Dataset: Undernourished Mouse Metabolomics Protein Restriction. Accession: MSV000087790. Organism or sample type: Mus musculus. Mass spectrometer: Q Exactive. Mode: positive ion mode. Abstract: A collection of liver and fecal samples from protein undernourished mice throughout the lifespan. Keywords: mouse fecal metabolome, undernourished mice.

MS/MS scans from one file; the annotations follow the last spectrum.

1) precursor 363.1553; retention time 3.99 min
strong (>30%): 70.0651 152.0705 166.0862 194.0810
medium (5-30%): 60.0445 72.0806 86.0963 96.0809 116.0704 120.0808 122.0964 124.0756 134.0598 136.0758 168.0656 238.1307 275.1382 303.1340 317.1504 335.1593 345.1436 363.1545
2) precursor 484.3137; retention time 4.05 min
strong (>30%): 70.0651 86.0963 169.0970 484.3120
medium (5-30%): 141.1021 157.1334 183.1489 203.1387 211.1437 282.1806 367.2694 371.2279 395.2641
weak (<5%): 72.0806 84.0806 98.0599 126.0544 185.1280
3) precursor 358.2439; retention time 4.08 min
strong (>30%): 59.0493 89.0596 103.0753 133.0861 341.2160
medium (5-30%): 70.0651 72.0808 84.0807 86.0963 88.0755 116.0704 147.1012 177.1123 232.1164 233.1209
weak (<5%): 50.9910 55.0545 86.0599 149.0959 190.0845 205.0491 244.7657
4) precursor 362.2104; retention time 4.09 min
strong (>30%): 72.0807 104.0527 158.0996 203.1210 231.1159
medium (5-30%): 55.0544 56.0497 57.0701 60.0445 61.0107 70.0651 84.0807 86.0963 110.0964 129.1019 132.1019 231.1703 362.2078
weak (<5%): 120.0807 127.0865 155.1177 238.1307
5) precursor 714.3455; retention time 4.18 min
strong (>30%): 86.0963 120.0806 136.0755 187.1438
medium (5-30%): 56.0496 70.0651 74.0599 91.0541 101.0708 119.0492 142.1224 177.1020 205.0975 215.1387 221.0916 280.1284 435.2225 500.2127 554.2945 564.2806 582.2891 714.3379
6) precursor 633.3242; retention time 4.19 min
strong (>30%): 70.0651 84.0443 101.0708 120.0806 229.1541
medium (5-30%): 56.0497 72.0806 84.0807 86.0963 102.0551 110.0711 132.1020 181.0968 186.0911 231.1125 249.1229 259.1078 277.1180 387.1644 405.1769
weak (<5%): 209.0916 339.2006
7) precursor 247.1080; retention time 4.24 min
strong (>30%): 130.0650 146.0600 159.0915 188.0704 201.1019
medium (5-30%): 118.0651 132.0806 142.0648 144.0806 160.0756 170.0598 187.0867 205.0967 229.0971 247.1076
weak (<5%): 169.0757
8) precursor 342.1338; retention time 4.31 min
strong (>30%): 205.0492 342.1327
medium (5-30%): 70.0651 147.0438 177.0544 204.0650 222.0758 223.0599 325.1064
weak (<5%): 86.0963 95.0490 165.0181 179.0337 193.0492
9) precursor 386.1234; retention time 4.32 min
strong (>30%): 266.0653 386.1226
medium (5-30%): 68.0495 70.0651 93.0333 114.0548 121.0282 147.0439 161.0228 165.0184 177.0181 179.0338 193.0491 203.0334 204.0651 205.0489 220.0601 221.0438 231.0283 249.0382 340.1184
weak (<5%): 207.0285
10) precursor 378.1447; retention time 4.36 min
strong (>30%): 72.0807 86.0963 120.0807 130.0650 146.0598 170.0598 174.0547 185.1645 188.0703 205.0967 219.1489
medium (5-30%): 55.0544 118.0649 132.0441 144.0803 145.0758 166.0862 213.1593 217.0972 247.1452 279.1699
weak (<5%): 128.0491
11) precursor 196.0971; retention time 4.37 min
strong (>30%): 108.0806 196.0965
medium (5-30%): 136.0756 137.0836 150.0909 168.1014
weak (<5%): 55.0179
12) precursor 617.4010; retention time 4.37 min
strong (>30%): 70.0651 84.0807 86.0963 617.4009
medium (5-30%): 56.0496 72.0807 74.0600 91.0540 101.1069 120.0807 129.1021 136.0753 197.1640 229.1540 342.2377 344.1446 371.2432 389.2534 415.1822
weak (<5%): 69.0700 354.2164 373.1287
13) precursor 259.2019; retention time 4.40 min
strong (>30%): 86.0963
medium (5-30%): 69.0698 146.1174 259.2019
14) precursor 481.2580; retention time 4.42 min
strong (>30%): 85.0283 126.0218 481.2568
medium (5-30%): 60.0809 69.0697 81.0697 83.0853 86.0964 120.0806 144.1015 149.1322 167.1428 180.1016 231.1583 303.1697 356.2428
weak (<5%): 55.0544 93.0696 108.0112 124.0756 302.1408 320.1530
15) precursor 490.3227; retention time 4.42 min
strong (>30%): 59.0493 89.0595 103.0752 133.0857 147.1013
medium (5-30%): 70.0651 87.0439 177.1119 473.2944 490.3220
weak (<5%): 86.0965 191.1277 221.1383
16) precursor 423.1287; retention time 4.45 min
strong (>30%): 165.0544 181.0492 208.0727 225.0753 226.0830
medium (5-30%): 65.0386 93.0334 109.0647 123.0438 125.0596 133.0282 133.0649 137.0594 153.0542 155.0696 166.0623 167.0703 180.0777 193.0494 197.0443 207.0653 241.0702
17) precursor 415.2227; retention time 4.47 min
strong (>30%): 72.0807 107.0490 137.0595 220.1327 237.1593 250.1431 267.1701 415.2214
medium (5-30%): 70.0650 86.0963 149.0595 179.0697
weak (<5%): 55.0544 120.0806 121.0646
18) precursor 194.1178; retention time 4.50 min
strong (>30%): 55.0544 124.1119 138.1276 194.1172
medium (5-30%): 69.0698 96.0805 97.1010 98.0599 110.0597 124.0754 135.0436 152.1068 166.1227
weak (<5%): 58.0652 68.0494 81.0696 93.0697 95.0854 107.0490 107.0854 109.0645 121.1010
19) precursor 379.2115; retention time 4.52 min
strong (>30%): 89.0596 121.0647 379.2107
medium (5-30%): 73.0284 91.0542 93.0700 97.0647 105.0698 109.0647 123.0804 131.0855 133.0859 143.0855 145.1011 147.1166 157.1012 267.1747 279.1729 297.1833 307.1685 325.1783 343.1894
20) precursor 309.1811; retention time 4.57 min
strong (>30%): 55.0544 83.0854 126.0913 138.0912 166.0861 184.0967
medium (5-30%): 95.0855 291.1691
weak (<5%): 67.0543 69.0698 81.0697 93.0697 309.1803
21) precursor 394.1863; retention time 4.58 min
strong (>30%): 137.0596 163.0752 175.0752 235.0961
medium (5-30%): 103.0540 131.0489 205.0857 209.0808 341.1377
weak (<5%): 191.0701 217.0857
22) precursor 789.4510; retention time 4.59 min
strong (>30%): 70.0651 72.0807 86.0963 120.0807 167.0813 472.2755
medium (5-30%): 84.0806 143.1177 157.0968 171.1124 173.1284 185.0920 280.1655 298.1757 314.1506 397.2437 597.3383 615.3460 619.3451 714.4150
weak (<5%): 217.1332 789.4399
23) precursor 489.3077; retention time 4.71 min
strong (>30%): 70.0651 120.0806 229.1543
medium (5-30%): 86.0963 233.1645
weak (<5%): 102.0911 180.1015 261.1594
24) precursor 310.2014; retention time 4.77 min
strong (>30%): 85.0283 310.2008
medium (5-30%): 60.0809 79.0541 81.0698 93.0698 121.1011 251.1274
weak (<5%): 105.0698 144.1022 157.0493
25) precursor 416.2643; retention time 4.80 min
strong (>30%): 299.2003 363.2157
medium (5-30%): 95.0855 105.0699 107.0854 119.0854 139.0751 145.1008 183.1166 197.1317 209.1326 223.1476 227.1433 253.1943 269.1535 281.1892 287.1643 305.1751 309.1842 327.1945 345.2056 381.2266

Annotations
1 (363.1553): C18H23N2O6+; most likely C18H22N2O6 as [M+H]+. No structure assigned. Estimated probability 0.80.
Peaks: 363.1545 C18H23N2O6+ (precursor) | 345.1436 C18H21N2O5+ loss of H2O | 335.1593 C17H23N2O5+ loss of CO | 317.1504 C17H21N2O4+ loss of CH2O2 | 303.1340 C16H19N2O4+ loss of C2H4O2 | 275.1382 C15H19N2O3+ loss of C3H4O3 | 194.0810 C10H12NO3+ loss of C8H11NO3 | 168.0656 C8H10NO3+ loss of C10H13NO3 | 166.0862 C9H12NO2+ loss of C9H11NO4 | 152.0705 C8H10NO2+ | 136.0758 C8H10NO+ | 134.0598 C8H8NO+ | 124.0756 C7H10NO+ | 122.0964 C8H12N+ | 120.0808 C8H10N+ | 116.0704 C5H10NO2+ | 96.0809 C6H10N+ | 86.0963 C5H12N+ | 72.0806 C4H10N+ | 70.0651 C4H8N+ | 60.0445 C2H6NO+
2 (484.3137): C23H42N5O6+; most likely C23H41N5O6 as [M+H]+. No structure assigned. Likely class: Polypeptides.
Ranked candidates for C23H41N5O6 [M+H]+: CCC(C)C(N)C(=O)N1CCCC1C(=O)NC(C)C(=O)NC(C(=O)NC(C)C(=O)O)C(C)CC (in silico) 9% | CCC(C)C(NC(=O)C(C)NC(=O)C1CCCN1C(=O)C(N)CC(C)C)C(=O)NC(C)C(=O)O (in silico) 3% | something else 88%
Peaks: 484.3120 C23H42N5O6+ (precursor) | 395.2641 C20H35N4O4+ loss of C3H7NO2 | 371.2279 C17H31N4O5+ loss of C6H11NO | 367.2694 C19H35N4O3+ loss of C4H7NO3 | 282.1806 C14H24N3O3+ | 211.1437 C11H19N2O2+ | 203.1387 C9H19N2O3+ | 185.1280 C9H17N2O2+ | 183.1489 C10H19N2O+ | 169.0970 C8H13N2O2+ | 157.1334 C8H17N2O+ | 141.1021 C7H13N2O+ | 98.0599 C5H8NO+ | 86.0963 C5H12N+ | 70.0651 C4H8N+
3 (358.2439): Composition C15H36NO8+; not identified further. Estimated probability 1.00.
Peaks: 341.2160 C15H33O8+ loss of NH3 | 177.1123 C8H17O4+ loss of C7H19NO4 | 149.0959 C10H13O+ | 147.1012 C7H15O3+ | 133.0861 C6H13O3+ | 103.0753 C5H11O2+ | 89.0596 C4H9O2+ | 59.0493 C3H7O+
4 (362.2104): C16H32N3O4S+; most likely C16H31N3O4S as [M+H]+. No structure assigned.
Peaks: 362.2078 C16H32N3O4S+ (precursor) | 231.1703 C11H23N2O3+ loss of C5H9NOS | 231.1159 C10H19N2O2S+ loss of C6H13NO2 | 203.1210 C9H19N2OS+ loss of C7H13NO3 | 158.0996 C8H16NS+ | 155.1177 C8H15N2O+ | 132.1019 C6H14NO2+ | 129.1019 C6H13N2O+ | 110.0964 C7H12N+ | 104.0527 C4H10NS+ | 86.0963 C5H12N+ | 84.0807 C5H10N+ | 72.0807 C4H10N+ | 70.0651 C4H8N+ | 61.0107 C2H5S+ | 60.0445 C2H6NO+ | 57.0701 C4H9+ | 56.0497 C3H6N+ | 55.0544 C4H7+
5 (714.3455): C34H48N7O10+; most likely C34H47N7O10 as [M+H]+. No structure assigned. Estimated probability 0.97.
Ranked candidates for C34H47N7O10 [M+H]+: CC(C)CC(NC(=O)C(N)C(C)O)C(=O)NC(Cc1ccc(O)cc1)C(=O)NCC(=O)NC(Cc1ccccc1)C(=O)NC(CC(N)=O)C(=O)O (in silico) 17% | something else 83%
Peaks: 714.3379 C34H48N7O10+ (precursor) | 500.2127 C24H30N5O7+ | 280.1284 C13H18N3O4+ | 221.0916 C11H13N2O3+ | 215.1387 C10H19N2O3+ | 205.0975 C11H13N2O2+ | 187.1438 C9H19N2O2+ | 177.1020 C10H13N2O+ | 142.1224 C8H16NO+ | 136.0755 C8H10NO+ | 120.0806 C8H10N+ | 119.0492 C8H7O+ | 101.0708 C4H9N2O+ | 91.0541 C7H7+ | 86.0963 C5H12N+ | 74.0599 C3H8NO+ | 70.0651 C4H8N+ | 56.0496 C3H6N+
6 (633.3242): C30H45N6O9+; most likely C30H44N6O9 as [M+H]+. No structure assigned. Estimated probability 0.99.
Peaks: 405.1769 C19H25N4O6+ | 339.2006 C15H31O8+ | 277.1180 C14H17N2O4+ | 259.1078 C14H15N2O3+ | 249.1229 C13H17N2O3+ | 231.1125 C13H15N2O2+ | 229.1541 C11H21N2O3+ | 209.0916 C10H13N2O3+ | 186.0911 C12H12NO+ | 181.0968 C9H13N2O2+ | 132.1020 C6H14NO2+ | 120.0806 C8H10N+ | 110.0711 C5H8N3+ | 102.0551 C4H8NO2+ | 101.0708 C4H9N2O+ | 86.0963 C5H12N+ | 84.0807 C5H10N+ | 84.0443 C4H6NO+ | 72.0806 C4H10N+ | 70.0651 C4H8N+ | 56.0497 C3H6N+
7 (247.1080): Putatively N-Acetyltryptophan (C13H14N2O3, [M+H]+): c1ccc2c(CC(NC(C)=O)C(=O)O)c[nH]c2c1.
Peaks: 247.1076 C13H15N2O3+ (precursor) | 229.0971 C13H13N2O2+ loss of H2O | 205.0967 C11H13N2O2+ loss of C2H2O | 201.1019 C12H13N2O+ loss of CH2O2 | 188.0704 C11H10NO2+ (piece *C(Cc1c[nH]c2ccccc12)C(=O)O) | 187.0867 C11H11N2O+ loss of C2H4O2 | 170.0598 C11H8NO+ loss of C2H7NO2 | 169.0757 C11H9N2+ loss of C2H6O3 | 160.0756 C10H10NO+ loss of C3H5NO2 | 159.0915 C10H11N2+ tryptophan immonium | 146.0600 C9H8NO+ loss of C4H7NO2 | 144.0806 C10H10N+ loss of C3H5NO3 | 142.0648 C10H8N+ loss of C3H7NO3 | 132.0806 C9H10N+ (piece *Cc1c[nH]c2ccccc12) | 130.0650 C9H8N+ indolylmethyl (quinolinium) | 118.0651 C8H8N+ (piece *c1c[nH]c2ccccc12)
8 (342.1338): Composition C19H20NO5+; not identified further. Estimated probability 0.99.
Peaks: 342.1327 C19H20NO5+ (precursor) | 325.1064 C19H17O5+ loss of NH3 | 223.0599 C11H11O5+ loss of C8H9N | 222.0758 C11H12NO4+ loss of C8H8O | 205.0492 C11H9O4+ loss of C8H11NO | 204.0650 C11H10NO3+ loss of C8H10O2 | 177.0544 C10H9O3+ loss of C9H11NO2 | 165.0181 C8H5O4+ loss of C11H15NO | 147.0438 C9H7O2+ loss of C10H13NO3 | 95.0490 C6H7O+ | 70.0651 C4H8N+
9 (386.1234): Composition C20H20NO7+; not identified further.
Peaks: 386.1226 C20H20NO7+ (precursor) | 340.1184 C19H18NO5+ loss of CH2O2 | 266.0653 C12H12NO6+ loss of C8H8O | 249.0382 C12H9O6+ loss of C8H11NO | 231.0283 C12H7O5+ loss of C8H13NO2 | 221.0438 C11H9O5+ loss of C9H11NO2 | 220.0601 C11H10NO4+ loss of C9H10O3 | 207.0285 C10H7O5+ loss of C10H13NO2 | 205.0489 C11H9O4+ loss of C9H11NO3 | 204.0651 C11H10NO3+ loss of C9H10O4 | 203.0334 C11H7O4+ loss of C9H13NO3 | 193.0491 C10H9O4+ loss of C10H11NO3 | 179.0338 C9H7O4+ | 177.0181 C9H5O4+ | 165.0184 C8H5O4+ | 161.0228 C9H5O3+ | 147.0439 C9H7O2+ | 121.0282 C7H5O2+ | 114.0548 C5H8NO2+ | 93.0333 C6H5O+ | 70.0651 C4H8N+ | 68.0495 C4H6N+
10 (378.1447): C21H20N3O4+; most likely C21H19N3O4 as [M+H]+. No structure assigned.
Peaks: 217.0972 C12H13N2O2+ loss of C9H7NO2 | 205.0967 C11H13N2O2+ loss of C10H7NO2 | 188.0703 C11H10NO2+ loss of C10H10N2O2 | 174.0547 C10H8NO2+ | 170.0598 C11H8NO+ | 166.0862 C9H12NO2+ | 146.0598 C9H8NO+ | 145.0758 C9H9N2+ | 144.0803 C10H10N+ | 132.0441 C8H6NO+ | 130.0650 C9H8N+ | 128.0491 C9H6N+ | 120.0807 C8H10N+ | 118.0649 C8H8N+ | 86.0963 C5H12N+ | 72.0807 C4H10N+ | 55.0544 C4H7+
11 (196.0971): Composition C10H14NO3+; not identified further.
Peaks: 196.0965 C10H14NO3+ (precursor) | 168.1014 C9H14NO2+ loss of CO | 150.0909 C9H12NO+ loss of CH2O2 | 136.0756 C8H10NO+ loss of C2H4O2 | 108.0806 C7H10N+ loss of C3H4O3 | 55.0179 C3H3O+ loss of C7H11NO2
12 (617.4010): C32H53N6O6+; most likely C32H52N6O6 as [M+H]+. No structure assigned.
Peaks: 617.4009 C32H53N6O6+ (precursor) | 389.2534 C21H33N4O3+ | 354.2164 C21H28N3O2+ | 342.2377 C17H32N3O4+ | 229.1540 C11H21N2O3+ | 197.1640 C11H21N2O+ | 136.0753 C8H10NO+ | 129.1021 C6H13N2O+ | 120.0807 C8H10N+ | 101.1069 C5H13N2+ | 91.0540 C7H7+ | 86.0963 C5H12N+ | 84.0807 C5H10N+ | 74.0600 C3H8NO+ | 72.0807 C4H10N+ | 70.0651 C4H8N+ | 69.0700 C5H9+ | 56.0496 C3H6N+
13 (259.2019): C13H27N2O3+; most likely C13H26N2O3 as [M+H]+. No structure assigned. Likely class: Carboxylic acids and derivatives.
Peaks: 259.2019 C13H27N2O3+ (precursor) | 146.1174 C7H16NO2+ loss of C6H11NO | 86.0963 C5H12N+ loss of C8H15NO3 | 69.0698 C5H9+ loss of C8H18N2O3
14 (481.2580): C21H41N2O8S+; most likely C21H40N2O8S as [M+H]+. No structure assigned. Likely class: Fatty Acyls. Estimated probability 0.95.
Ranked candidates for C21H40N2O8S [M+H]+: C[N+](C)(C)CC(CC(=O)[O-])OC(=O)CCCCCCCCCCC(=O)NCCS(=O)(=O)O (in silico) 22% | something else 78%
Peaks: 481.2568 C21H41N2O8S+ (precursor) | 356.2428 C19H34NO5+ loss of C2H7NO3S | 320.1530 C14H26NO5S+ loss of C7H15NO3 | 302.1408 C14H24NO4S+ loss of C7H17NO4 | 231.1583 C12H23O4+ | 180.1016 C10H14NO2+ | 167.1428 C11H19O+ | 149.1322 C11H17+ | 144.1015 C7H14NO2+ | 126.0218 C2H8NO3S+ | 124.0756 C7H10NO+ | 120.0806 C8H10N+ | 108.0112 C2H6NO2S+ | 93.0696 C7H9+ | 86.0964 C5H12N+ | 85.0283 C4H5O2+ | 83.0853 C6H11+ | 81.0697 C6H9+ | 69.0697 C5H9+ | 60.0809 C3H10N+ | 55.0544 C4H7+
15 (490.3227): Composition C21H48NO11+; not identified further. Likely class: Organooxygen compounds. Estimated probability 1.00.
Peaks: 490.3220 C21H48NO11+ (precursor) | 473.2944 C21H45O11+ loss of NH3 | 221.1383 C10H21O5+ | 191.1277 C9H19O4+ | 177.1119 C8H17O4+ | 147.1013 C7H15O3+ | 133.0857 C6H13O3+ | 103.0752 C5H11O2+ | 89.0595 C4H9O2+ | 87.0439 C4H7O2+ | 59.0493 C3H7O+
16 (423.1287): C20H23O10+; most likely C20H22O10 as [M+H]+. No structure assigned. Estimated probability 0.97.
Ranked candidates for C20H22O10 [M+H]+: COc1cc(C(=O)C(CO)Oc2c(OC)cc(C(=O)O)cc2OC)cc(OC)c1O 47% | something else 53%
Peaks: 241.0702 C11H13O6+ loss of C9H10O4 | 226.0830 C11H14O5+• | 225.0753 C11H13O5+ loss of C9H10O5 | 208.0727 C11H12O4+• | 207.0653 C11H11O4+ | 197.0443 C9H9O5+ | 193.0494 C10H9O4+ | 181.0492 C9H9O4+ | 180.0777 C10H12O3+• | 167.0703 C9H11O3+ | 165.0544 C9H9O3+ | 155.0696 C8H11O3+ | 153.0542 C8H9O3+ | 137.0594 C8H9O2+ | 133.0649 C9H9O+ | 133.0282 C8H5O2+ | 125.0596 C7H9O2+ | 123.0438 C7H7O2+ | 109.0647 C7H9O+ | 93.0334 C6H5O+ | 65.0386 C5H5+
17 (415.2227): C23H31N2O5+; most likely C23H30N2O5 as [M+H]+. No structure assigned.
Ranked candidates for C23H30N2O5 [M+H]+: COc1cc(CCC(=O)NCCCCNC(=O)CCc2ccc(O)cc2)ccc1O (in silico) 21% | something else 79%
Peaks: 415.2214 C23H31N2O5+ (precursor) | 267.1701 C14H23N2O3+ loss of C9H8O2 | 250.1431 C14H20NO3+ loss of C9H11NO2 | 237.1593 C13H21N2O2+ loss of C10H10O3 | 220.1327 C13H18NO2+ loss of C10H13NO3 | 179.0697 C10H11O3+ | 149.0595 C9H9O2+ | 137.0595 C8H9O2+ | 107.0490 C7H7O+ | 86.0963 C5H12N+ | 72.0807 C4H10N+ | 70.0650 C4H8N+ | 55.0544 C4H7+
18 (194.1178): Composition C11H16NO2+; not identified further. Estimated probability 0.95.
Peaks: 194.1172 C11H16NO2+ (precursor) | 166.1227 C10H16NO+ loss of CO | 152.1068 C9H14NO+ loss of C2H2O | 138.1276 C9H16N+ loss of C2O2 | 135.0436 C8H7O2+ loss of C3H9N | 124.1119 C8H14N+ loss of C3H2O2 | 124.0754 C7H10NO+ loss of C4H6O | 121.1010 C9H13+ loss of C2H3NO2 | 110.0597 C6H8NO+ loss of C5H8O | 109.0645 C7H9O+ loss of C4H7NO | 107.0854 C8H11+ loss of C3H5NO2 | 107.0490 C7H7O+ loss of C4H9NO | 98.0599 C5H8NO+ loss of C6H8O | 97.1010 C7H13+ loss of C4H3NO2 | 96.0805 C6H10N+ loss of C5H6O2 | 95.0854 C7H11+ loss of C4H5NO2 | 93.0697 C7H9+ loss of C4H7NO2 | 81.0696 C6H9+ loss of C5H7NO2 | 69.0698 C5H9+ loss of C6H7NO2 | 68.0494 C4H6N+ loss of C7H10O2 | 58.0652 C3H8N+ loss of C8H8O2 | 55.0544 C4H7+ loss of C7H9NO2
19 (379.2115): C21H30O6, [M+H]+: 18-hydroxycortisol or an isomer (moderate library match). CC12CCC(=O)C=C1CCC1C2C(O)CC2(CO)C1CCC2(O)C(=O)CO.
Peaks: 379.2107 C21H31O6+ (precursor) | 267.1747 C19H23O+ loss of C2H8O5 | 157.1012 C12H13+ | 147.1166 C11H15+ | 145.1011 C11H13+ | 143.0855 C11H11+ | 131.0855 C10H11+ | 123.0804 C8H11O+ | 121.0647 C8H9O+ | 109.0647 C7H9O+ | 105.0698 C8H9+ | 97.0647 C6H9O+ | 93.0700 C7H9+ | 91.0542 C7H7+
20 (309.1811): Best ion formula, uncertain: C16H25N2O4+. Estimated probability 0.55.
Peaks: 309.1803 C16H25N2O4+ (precursor) | 291.1691 C16H23N2O3+ loss of H2O | 184.0967 C9H14NO3+ loss of C7H11NO | 166.0861 C9H12NO2+ loss of C7H13NO2 | 138.0912 C8H12NO+ loss of C8H13NO3 | 126.0913 C7H12NO+ loss of C9H13NO3 | 95.0855 C7H11+ | 83.0854 C6H11+ | 55.0544 C4H7+
21 (394.1863): C20H28NO7+; most likely C20H24O7 as [M+NH4]+. No structure assigned. Estimated probability 0.99.
Peaks: 341.1377 C20H21O5+ loss of 2 H2O + NH3 | 235.0961 C13H15O4+ loss of C7H13NO3 | 209.0808 C11H13O4+ loss of C9H15NO3 | 205.0857 C12H13O3+ loss of C8H15NO4 | 191.0701 C11H11O3+ | 175.0752 C11H11O2+ | 163.0752 C10H11O2+ | 137.0596 C8H9O2+ | 131.0489 C9H7O+ | 103.0540 C8H7+
22 (789.4510): C38H61N8O10+; most likely C38H60N8O10 as [M+H]+. No structure assigned. Likely class: Polypeptides. Estimated probability 0.96.
Peaks: 714.4150 C36H56N7O8+ loss of C2H5NO2 | 615.3460 C26H47N8O9+ loss of C12H14O | 472.2755 C21H38N5O7+ | 298.1757 C14H24N3O4+ | 280.1655 C14H22N3O3+ | 217.1332 C13H17N2O+ | 185.0920 C8H13N2O3+ | 173.1284 C8H17N2O2+ | 171.1124 C8H15N2O2+ | 167.0813 C8H11N2O2+ | 157.0968 C7H13N2O2+ | 143.1177 C7H15N2O+ | 120.0807 C8H10N+ | 86.0963 C5H12N+ | 84.0806 C5H10N+ | 72.0807 C4H10N+ | 70.0651 C4H8N+
23 (489.3077): Composition C26H41N4O5+; not identified further. Estimated probability 0.91.
Peaks: 233.1645 C14H21N2O+ | 229.1543 C11H21N2O3+ | 180.1015 C10H14NO2+ | 120.0806 C8H10N+ | 86.0963 C5H12N+ | 70.0651 C4H8N+
24 (310.2014): CAR 10:3, C17H27NO4, [M+H]+; acylcarnitine by its class-specific fragments.
Peaks: 310.2008 C17H28NO4+ (precursor) | 251.1274 C14H19O4+ loss of C3H9N | 157.0493 C7H9O4+ loss of C10H19N | 121.1011 C9H13+ loss of C8H15NO4 | 105.0698 C8H9+ | 93.0698 C7H9+ | 85.0283 C4H5O2+ | 81.0698 C6H9+ | 79.0541 C6H7+ | 60.0809 C3H10N+
25 (416.2643): C21H38NO7+; most likely C21H34O7 as [M+NH4]+. No structure assigned. Estimated probability 0.85.
Peaks: 381.2266 C21H33O6+ loss of H2O + NH3 | 363.2157 C21H31O5+ loss of 2 H2O + NH3 | 345.2056 C21H29O4+ loss of H9NO3 | 327.1945 C21H27O3+ loss of H11NO4 | 305.1751 C18H25O4+ loss of C3H13NO3 | 299.2003 C20H27O2+ loss of CH11NO5 | 287.1643 C18H23O3+ loss of C3H15NO4 | 281.1892 C20H25O+ loss of CH13NO6 | 269.1535 C18H21O2+ loss of C3H17NO5 | 253.1943 C19H25+ loss of C2H13NO7 | 227.1433 C16H19O+ loss of C5H19NO6 | 223.1476 C17H19+ loss of C4H19NO7 | 209.1326 C16H17+ | 197.1317 C15H17+ | 183.1166 C14H15+ | 145.1008 C11H13+ | 139.0751 C8H11O2+ | 119.0854 C9H11+ | 107.0854 C8H11+ | 105.0699 C8H9+ | 95.0855 C7H11+
